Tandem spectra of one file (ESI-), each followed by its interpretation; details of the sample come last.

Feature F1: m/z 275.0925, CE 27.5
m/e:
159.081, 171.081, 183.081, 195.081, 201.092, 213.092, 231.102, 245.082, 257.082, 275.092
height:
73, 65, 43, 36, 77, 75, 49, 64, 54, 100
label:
C11H11O-, C12H11O-, -, -, C13H13O2- (C2H2O3 lost), C14H13O2- (CH2O3 lost), C14H15O3- (CO2 lost), C14H13O4- (CH2O lost), -, C15H15O5- (precursor)
Result: Composition C15H15O5-; not identified further. Confidence 1.00.

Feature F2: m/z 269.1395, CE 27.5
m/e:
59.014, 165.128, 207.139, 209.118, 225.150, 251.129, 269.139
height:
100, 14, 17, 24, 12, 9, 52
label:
C2H3O2-, C11H17O-, C13H19O2- (CH2O3 lost), C12H17O3- (C2H4O2 lost), C13H21O3- (CO2 lost), C14H19O4- (H2O lost), C14H21O5- (precursor)
Result: Composition C14H21O5-; not identified further. Confidence 1.00.

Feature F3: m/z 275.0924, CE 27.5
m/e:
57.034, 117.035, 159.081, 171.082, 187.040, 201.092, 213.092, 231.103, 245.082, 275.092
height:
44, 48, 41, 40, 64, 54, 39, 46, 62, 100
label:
C3H5O-, C8H5O-, C11H11O-, C12H11O-, C11H7O3- (C4H8O2 lost), C13H13O2- (C2H2O3 lost), C14H13O2- (CH2O3 lost), C14H15O3- (CO2 lost), -, C15H15O5- (precursor)
Result: Composition C15H15O5-; not identified further. Confidence 1.00.

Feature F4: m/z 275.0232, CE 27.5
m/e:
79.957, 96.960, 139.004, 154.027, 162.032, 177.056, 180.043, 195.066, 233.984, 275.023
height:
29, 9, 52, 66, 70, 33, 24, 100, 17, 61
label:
-, HO4S-, -, C7H6O4-•, C9H6O3-•, C10H9O3- (H2O4S lost), C9H8O4-•, C10H11O4- (SO3 lost), C7H6O7S-•, C10H11O7S- (precursor)
Result: Likely formula C10H12O7S ([M-H]-, ion C10H11O7S-). Confidence 0.99.

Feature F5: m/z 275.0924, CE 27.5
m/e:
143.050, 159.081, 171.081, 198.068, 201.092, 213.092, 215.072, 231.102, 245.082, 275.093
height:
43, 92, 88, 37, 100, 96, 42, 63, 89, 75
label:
C10H7O-, C11H11O-, C12H11O-, C13H10O2-•, C13H13O2- (C2H2O3 lost), C14H13O2- (CH2O3 lost), C13H11O3- (C2H4O2 lost), C14H15O3- (CO2 lost), C14H13O4- (CH2O lost), C15H15O5- (precursor)
Result: Composition C15H15O5-; not identified further. Confidence 1.00.

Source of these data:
Species named by the depositors: Helianthus annuus
MS platform: Q Exactive
Project: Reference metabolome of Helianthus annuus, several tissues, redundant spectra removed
